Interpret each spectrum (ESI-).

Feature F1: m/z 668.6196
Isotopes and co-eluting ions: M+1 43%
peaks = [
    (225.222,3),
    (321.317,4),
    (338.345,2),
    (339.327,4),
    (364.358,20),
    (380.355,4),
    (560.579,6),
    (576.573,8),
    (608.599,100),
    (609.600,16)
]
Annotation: Lipid Cer 39:0;O2 (C39H79NO3, [M+CH3COO]-); chains and positions are not fixed. (p = 0.97). Elutes at 1087 s. CE 30.
Fragment ions: m/z 608.599 C39H78NO3- loss of C2H4O2 | m/z 576.573 C38H74NO2- loss of C3H8O3 | m/z 560.579 C38H74NO- loss of C3H8O4 | m/z 364.358 C24H46NO- | m/z 339.327 C22H43O2- | m/z 321.317 C22H41O-

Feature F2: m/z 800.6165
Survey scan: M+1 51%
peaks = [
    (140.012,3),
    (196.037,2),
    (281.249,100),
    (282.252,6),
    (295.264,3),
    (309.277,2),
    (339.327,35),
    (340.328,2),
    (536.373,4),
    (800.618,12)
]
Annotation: Level 3: PE 18:1_22:0 | C45H88NO8P | [M-H]-. Chain lengths come from the fragments; sn-positions and double-bond positions are open. Elutes at 1090 s. CE 30.
Fragment ions: m/z 800.618 precursor | m/z 536.373 C27H55NO7P- | m/z 339.327 C22H43O2- | m/z 281.249 C18H33O2-

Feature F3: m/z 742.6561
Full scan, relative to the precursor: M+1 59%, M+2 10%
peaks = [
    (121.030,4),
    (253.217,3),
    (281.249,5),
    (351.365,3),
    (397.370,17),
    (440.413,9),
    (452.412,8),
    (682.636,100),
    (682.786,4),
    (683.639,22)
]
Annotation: Lipid Cer 42:0;O4 (C42H85NO5, [M+CH3COO]-); chains and positions are not fixed. (p = 0.99). Elutes at 1090 s. CE 30.
Fragment ions: m/z 682.636 C42H84NO5- loss of C2H4O2 | m/z 452.412 C28H54NO3- | m/z 397.370 C25H49O3- | m/z 281.249 C18H33O2-

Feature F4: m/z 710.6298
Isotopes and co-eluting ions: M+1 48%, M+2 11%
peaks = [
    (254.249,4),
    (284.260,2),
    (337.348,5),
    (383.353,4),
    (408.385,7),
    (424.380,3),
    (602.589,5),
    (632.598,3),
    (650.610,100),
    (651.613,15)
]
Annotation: Ion formula C43H84NO6-; adduct and structure open. (p = 1.00). Elutes at 1094 s. CE 30.
Fragment ions: m/z 650.610 C41H80NO4- loss of C2H4O2 | m/z 602.589 C40H76NO2- loss of C3H8O4 | m/z 408.385 C26H50NO2- | m/z 337.348 C23H45O- | m/z 254.249 C16H32NO-

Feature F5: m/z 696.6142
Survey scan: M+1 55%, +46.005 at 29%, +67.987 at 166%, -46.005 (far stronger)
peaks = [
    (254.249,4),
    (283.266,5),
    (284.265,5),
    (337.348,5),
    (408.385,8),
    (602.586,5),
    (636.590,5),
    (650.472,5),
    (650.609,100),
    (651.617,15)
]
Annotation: Ion formula C42H82NO6-; adduct and structure open. (p = 1.00). Elutes at 1097 s. CE 30.
Fragment ions: m/z 650.609 C41H80NO4- loss of CH2O2 | m/z 408.385 C26H50NO2- | m/z 337.348 C23H45O- | m/z 254.249 C16H32NO-

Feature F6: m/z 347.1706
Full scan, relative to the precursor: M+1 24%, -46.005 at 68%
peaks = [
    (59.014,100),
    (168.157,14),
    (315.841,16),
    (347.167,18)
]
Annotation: Ion formula C16H27O8-; adduct and structure open. (p = 0.90). Elutes at 1100 s. CE 30.
Fragment ions: m/z 347.167 precursor | m/z 59.014 C2H3O2-

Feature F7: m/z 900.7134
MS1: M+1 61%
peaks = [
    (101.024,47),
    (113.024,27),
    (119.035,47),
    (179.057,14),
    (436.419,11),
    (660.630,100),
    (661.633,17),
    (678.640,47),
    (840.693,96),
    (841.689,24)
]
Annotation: Ion C51H98NO11-, likely [M+CH3COO]- of C49H95NO9; structure open. Likely class: Sphingolipids. (p = 0.99). Elutes at 1102 s. CE 30.
Fragment ions: m/z 840.693 C49H94NO9- loss of C2H4O2 | m/z 678.640 C43H84NO4- | m/z 660.630 C43H82NO3- | m/z 119.035 C4H7O4- | m/z 113.024 C5H5O3- | m/z 101.024 C4H5O3-

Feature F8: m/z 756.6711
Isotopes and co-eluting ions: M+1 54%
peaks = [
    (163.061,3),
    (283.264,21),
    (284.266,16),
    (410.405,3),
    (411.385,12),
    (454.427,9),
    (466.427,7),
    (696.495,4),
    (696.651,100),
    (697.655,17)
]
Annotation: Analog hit: Cer 44:1;O4 | [M+CH3COO]- | delta -12.0000 | -C. So [M+CH3COO]- of C43H87NO5. The link is tentative. Elutes at 1117 s. CE 30.
Fragment ions: m/z 696.651 C43H86NO5- loss of C2H4O2 | m/z 466.427 C29H56NO3- | m/z 454.427 C28H56NO3- | m/z 411.385 C26H51O3-

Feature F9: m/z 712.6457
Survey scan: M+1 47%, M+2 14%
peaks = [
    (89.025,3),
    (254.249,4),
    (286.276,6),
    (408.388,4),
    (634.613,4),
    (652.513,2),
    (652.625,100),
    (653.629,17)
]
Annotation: Ion C43H86NO6-, likely [M+CH3COO]- of C41H83NO4; structure open. Likely class: Sphingolipids. (p = 0.98). Elutes at 1119 s. CE 30.
Fragment ions: m/z 652.625 C41H82NO4- loss of C2H4O2 | m/z 634.613 C41H80NO3- loss of C2H6O3

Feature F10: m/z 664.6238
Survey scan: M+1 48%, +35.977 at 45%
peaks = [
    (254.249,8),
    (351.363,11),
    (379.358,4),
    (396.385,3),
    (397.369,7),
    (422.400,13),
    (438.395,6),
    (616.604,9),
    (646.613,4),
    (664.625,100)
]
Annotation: Ion formula C42H82NO4-; adduct and structure open. (p = 1.00). Elutes at 1125 s. CE 30.
Fragment ions: m/z 664.625 precursor | m/z 646.613 C42H80NO3- loss of H2O | m/z 616.604 C41H78NO2- loss of CH4O2 | m/z 438.395 C27H52NO3- | m/z 422.400 C27H52NO2- | m/z 397.369 C25H49O3- | m/z 396.385 C25H50NO2- | m/z 379.358 C25H47O2- | m/z 351.363 C24H47O- | m/z 254.249 C16H32NO-

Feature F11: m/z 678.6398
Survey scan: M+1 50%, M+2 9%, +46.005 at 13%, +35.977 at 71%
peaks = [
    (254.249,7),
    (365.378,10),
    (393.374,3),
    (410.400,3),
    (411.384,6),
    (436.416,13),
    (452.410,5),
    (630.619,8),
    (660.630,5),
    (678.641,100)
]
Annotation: Ion formula C43H84NO4-; adduct and structure open. (p = 1.00). Elutes at 1139 s. CE 30.
Fragment ions: m/z 678.641 precursor | m/z 660.630 C43H82NO3- loss of H2O | m/z 630.619 C42H80NO2- loss of CH4O2 | m/z 452.410 C28H54NO3- | m/z 436.416 C28H54NO2- | m/z 411.384 C26H51O3- | m/z 410.400 C26H52NO2- | m/z 393.374 C26H49O2- | m/z 365.378 C25H49O- | m/z 254.249 C16H32NO-

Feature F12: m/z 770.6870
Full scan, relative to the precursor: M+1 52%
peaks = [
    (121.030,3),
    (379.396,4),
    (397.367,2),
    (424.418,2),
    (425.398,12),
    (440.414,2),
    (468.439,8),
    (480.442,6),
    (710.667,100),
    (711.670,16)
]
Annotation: Ion C46H92NO7-, likely [M+CH3COO]- of C44H89NO5; structure open. Likely class: Sphingolipids. (p = 0.97). Elutes at 1142 s. CE 30.
Fragment ions: m/z 710.667 C44H88NO5- loss of C2H4O2 | m/z 480.442 C30H58NO3-

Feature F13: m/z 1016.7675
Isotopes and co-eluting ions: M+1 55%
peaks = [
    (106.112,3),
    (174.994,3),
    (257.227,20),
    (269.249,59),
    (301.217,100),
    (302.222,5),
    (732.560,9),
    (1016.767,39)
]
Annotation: Ion C60H107NO9P-, likely [M-H]- of C60H108NO9P; structure open. Likely class: Glycerophospholipids. (p = 0.98). Elutes at 1142 s. CE 30.
Structure candidates for C60H108NO9P [M-H]-, most likely first: CCC=CCC=CCC=CCC=CCC=CCCCC(=O)OC(COC(=O)CCCCCCCCCCCCCCCC)COP(=O)(O)OCCNC(=O)CCCCCCCCCCCCCCCCC 0.50 | CCC=CCC=CCC=CCC=CCC=CCCCC(=O)OCC(COP(=O)(O)OCCNC(=O)CCCCCCCCCCCCCCCCC)OC(=O)CCCCCCCCCCCCCCCC 0.15 | something else 0.35
Fragment ions: m/z 1016.767 precursor | m/z 301.217 C20H29O2- | m/z 269.249 C17H33O2- | m/z 257.227 C19H29-

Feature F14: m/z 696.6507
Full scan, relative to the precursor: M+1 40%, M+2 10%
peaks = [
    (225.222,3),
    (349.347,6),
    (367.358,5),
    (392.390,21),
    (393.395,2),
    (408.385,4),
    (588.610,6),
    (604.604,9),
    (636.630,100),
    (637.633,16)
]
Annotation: Lipid Cer 41:0;O2 (C41H83NO3, [M+CH3COO]-); chains and positions are not fixed. (p = 0.97). Elutes at 1143 s. CE 30.
Fragment ions: m/z 636.630 C41H82NO3- loss of C2H4O2 | m/z 604.604 C40H78NO2- loss of C3H8O3 | m/z 588.610 C40H78NO- loss of C3H8O4 | m/z 408.385 C26H50NO2- | m/z 392.390 C26H50NO- | m/z 367.358 C24H47O2- | m/z 349.347 C24H45O-

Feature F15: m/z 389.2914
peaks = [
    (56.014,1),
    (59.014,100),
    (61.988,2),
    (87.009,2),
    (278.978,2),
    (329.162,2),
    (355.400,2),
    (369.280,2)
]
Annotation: Ion formula C21H41O6-; adduct and structure open. (p = 0.96). Elutes at 1146 s. CE 30.
Fragment ions: m/z 59.014 C2H3O2-

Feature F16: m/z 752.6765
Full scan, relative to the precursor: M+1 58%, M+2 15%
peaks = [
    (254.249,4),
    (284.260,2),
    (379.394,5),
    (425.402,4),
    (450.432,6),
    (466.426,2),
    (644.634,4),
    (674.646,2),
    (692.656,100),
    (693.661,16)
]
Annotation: Ion C46H90NO6-, likely [M+CH3COO]- of C44H87NO4; structure open. Likely class: Sphingolipids. (p = 0.99). Elutes at 1160 s. CE 30.
Fragment ions: m/z 692.656 C44H86NO4- loss of C2H4O2 | m/z 644.634 C43H82NO2- loss of C3H8O4 | m/z 450.432 C29H56NO2- | m/z 379.394 C26H51O-

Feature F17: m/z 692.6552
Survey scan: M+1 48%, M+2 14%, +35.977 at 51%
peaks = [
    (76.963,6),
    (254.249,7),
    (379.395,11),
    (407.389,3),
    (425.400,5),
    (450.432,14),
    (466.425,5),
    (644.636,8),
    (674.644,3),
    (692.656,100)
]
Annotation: Ion formula C44H86NO4-; adduct and structure open. Likely class: Sphingolipids. (p = 1.00) Possibly an in-source product of F16. Elutes at 1162 s. CE 30.
Fragment ions: m/z 692.656 precursor | m/z 674.644 C44H84NO3- loss of H2O | m/z 644.636 C43H82NO2- loss of CH4O2 | m/z 466.425 C29H56NO3- | m/z 450.432 C29H56NO2- | m/z 425.400 C27H53O3- | m/z 407.389 C27H51O2- | m/z 379.395 C26H51O- | m/z 254.249 C16H32NO-

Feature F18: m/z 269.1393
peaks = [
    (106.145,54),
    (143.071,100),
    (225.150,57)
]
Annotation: Ion formula C14H21O5-; adduct and structure open. (p = 0.90). Elutes at 1168 s. CE 30.
Fragment ions: m/z 225.150 C13H21O3- loss of CO2 | m/z 143.071 C7H11O3- loss of C7H10O2

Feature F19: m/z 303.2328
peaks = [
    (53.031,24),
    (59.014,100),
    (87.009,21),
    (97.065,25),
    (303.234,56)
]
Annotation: Ion formula C20H31O2-; adduct and structure open. Likely class: Prenol lipids. Possibly formed in the source. (p = 0.92). Elutes at 1173 s. CE 30.
Fragment ions: m/z 303.234 precursor | m/z 97.065 C6H9O- | m/z 59.014 C2H3O2-

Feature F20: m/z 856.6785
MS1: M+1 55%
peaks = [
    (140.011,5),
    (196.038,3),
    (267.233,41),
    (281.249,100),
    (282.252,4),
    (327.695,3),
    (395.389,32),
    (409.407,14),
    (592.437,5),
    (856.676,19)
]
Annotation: Lipid: PE 18:1_26:0 (C49H96NO8P, [M-H]-). Elutes at 1182 s. CE 30.
Fragment ions: m/z 856.676 precursor | m/z 395.389 C26H51O2- | m/z 281.249 C18H33O2- | m/z 267.233 C17H31O2- | m/z 140.011 C2H7NO4P-

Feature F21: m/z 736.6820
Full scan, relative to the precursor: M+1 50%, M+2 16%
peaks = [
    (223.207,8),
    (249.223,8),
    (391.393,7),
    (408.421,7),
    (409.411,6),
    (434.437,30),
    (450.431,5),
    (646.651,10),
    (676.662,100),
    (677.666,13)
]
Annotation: Ion C46H90NO5-, likely [M+CH3COO]- of C44H87NO3; structure open. Likely class: Sphingolipids. (p = 0.99). Elutes at 1183 s. CE 30.
Fragment ions: m/z 676.662 C44H86NO3- loss of C2H4O2 | m/z 646.651 C43H84NO2- loss of C3H6O3 | m/z 450.431 C29H56NO2- | m/z 434.437 C29H56NO- | m/z 408.421 C27H54NO- | m/z 249.223 C17H29O- | m/z 223.207 C15H27O-

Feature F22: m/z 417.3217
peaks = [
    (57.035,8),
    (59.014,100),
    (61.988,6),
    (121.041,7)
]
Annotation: Ion formula C23H45O6-; adduct and structure open. (p = 0.93). Elutes at 1200 s. CE 30.
Fragment ions: m/z 59.014 C2H3O2- | m/z 57.035 C3H5O-

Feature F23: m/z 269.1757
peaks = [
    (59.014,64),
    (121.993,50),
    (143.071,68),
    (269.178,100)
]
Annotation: Ion formula C15H25O4-; adduct and structure open. (p = 0.97). Elutes at 1234 s. CE 30.
Fragment ions: m/z 269.178 precursor | m/z 143.071 C7H11O3- loss of C8H14O | m/z 59.014 C2H3O2-

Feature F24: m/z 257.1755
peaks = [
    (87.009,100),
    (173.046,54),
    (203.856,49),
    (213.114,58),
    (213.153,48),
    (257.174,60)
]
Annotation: Ion formula C14H25O4-; adduct and structure open. (p = 0.96). Elutes at 1249 s. CE 30.
Fragment ions: m/z 257.174 precursor | m/z 213.114 C11H17O4- loss of C3H8 | m/z 87.009 C3H3O3- loss of C11H22O

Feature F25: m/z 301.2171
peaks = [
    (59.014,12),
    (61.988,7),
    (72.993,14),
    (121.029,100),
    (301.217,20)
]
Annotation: Ion C20H29O2-, likely [M-H]- of C20H30O2; structure open. (p = 0.94). Elutes at 1302 s. CE 30.
Fragment ions: m/z 301.217 precursor | m/z 121.029 C7H5O2- loss of C13H24 | m/z 59.014 C2H3O2-

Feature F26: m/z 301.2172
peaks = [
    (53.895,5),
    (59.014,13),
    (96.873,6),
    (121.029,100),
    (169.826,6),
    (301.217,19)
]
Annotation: Ion C20H29O2-, likely [M-H]- of C20H30O2; structure open. (p = 0.93). Elutes at 1335 s. CE 30.
Fragment ions: m/z 301.217 precursor | m/z 121.029 C7H5O2- loss of C13H24 | m/z 59.014 C2H3O2-

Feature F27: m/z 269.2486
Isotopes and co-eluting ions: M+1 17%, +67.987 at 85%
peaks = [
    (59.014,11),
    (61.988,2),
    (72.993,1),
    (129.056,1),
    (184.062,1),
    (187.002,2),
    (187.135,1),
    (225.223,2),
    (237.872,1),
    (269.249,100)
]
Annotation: Ion formula C17H33O2-; adduct and structure open. (p = 0.96). Elutes at 1434 s. CE 30.
Fragment ions: m/z 269.249 precursor | m/z 225.223 C15H29O- loss of C2H4O | m/z 59.014 C2H3O2-

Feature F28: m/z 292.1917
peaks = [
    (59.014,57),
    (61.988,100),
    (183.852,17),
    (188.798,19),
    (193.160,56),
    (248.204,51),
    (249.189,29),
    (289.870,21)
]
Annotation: Ion formula C17H26NO3-; adduct and structure open. This ion alone may not settle the call. (p = 0.90). Elutes at 1552 s. CE 30.
Fragment ions: m/z 193.160 C13H21O- loss of C4H5NO2 | m/z 59.014 C2H3O2-

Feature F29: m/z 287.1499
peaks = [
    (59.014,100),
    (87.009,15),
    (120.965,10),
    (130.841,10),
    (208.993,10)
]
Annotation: Ion formula C14H23O6-; adduct and structure open. (p = 0.90). Elutes at 1598 s. CE 30.
Fragment ions: m/z 87.009 C3H3O3- | m/z 59.014 C2H3O2-

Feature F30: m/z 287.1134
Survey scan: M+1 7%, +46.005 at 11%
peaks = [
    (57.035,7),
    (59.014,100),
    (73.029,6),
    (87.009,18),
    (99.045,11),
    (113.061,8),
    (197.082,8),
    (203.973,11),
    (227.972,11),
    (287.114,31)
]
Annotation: Tentative composition C13H19O7-. (p = 0.88). Elutes at 1611 s. CE 30.
Fragment ions: m/z 287.114 precursor | m/z 197.082 C10H13O4- loss of C3H6O3 | m/z 113.061 C6H9O2- loss of C7H10O5 | m/z 99.045 C5H7O2- loss of C8H12O5 | m/z 87.009 C3H3O3- | m/z 73.029 C3H5O2- | m/z 59.014 C2H3O2- | m/z 57.035 C3H5O-

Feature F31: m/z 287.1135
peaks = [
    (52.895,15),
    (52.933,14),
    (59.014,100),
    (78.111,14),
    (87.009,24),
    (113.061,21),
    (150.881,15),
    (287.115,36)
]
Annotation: Ion formula C13H19O7-; adduct and structure open. (p = 0.99). Elutes at 1635 s. CE 30.
Fragment ions: m/z 287.115 precursor | m/z 113.061 C6H9O2- loss of C7H10O5 | m/z 87.009 C3H3O3- | m/z 59.014 C2H3O2-

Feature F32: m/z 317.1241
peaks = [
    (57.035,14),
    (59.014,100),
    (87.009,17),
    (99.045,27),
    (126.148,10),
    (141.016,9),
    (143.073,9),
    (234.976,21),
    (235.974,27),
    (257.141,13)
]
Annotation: Ion formula C14H21O8-; adduct and structure open. This ion alone may not settle the call. (p = 0.91). Elutes at 1668 s. CE 30.
Fragment ions: m/z 99.045 C5H7O2- | m/z 87.009 C3H3O3- | m/z 59.014 C2H3O2- | m/z 57.035 C3H5O-

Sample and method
Species: Caenorhabditis elegans
Mass spectrometer: Thermo Orbitrap ID-X Tribrid
Preparation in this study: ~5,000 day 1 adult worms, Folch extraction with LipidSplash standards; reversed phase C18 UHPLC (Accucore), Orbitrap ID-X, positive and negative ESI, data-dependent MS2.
Time: day 1 adult
Material: whole worms (day 1 adults)
Method: negative mode lipidomics, C18
Genotype: osm-8(dr170) mutant
Medium: NGM plates with OP50, 51 mM NaCl
Data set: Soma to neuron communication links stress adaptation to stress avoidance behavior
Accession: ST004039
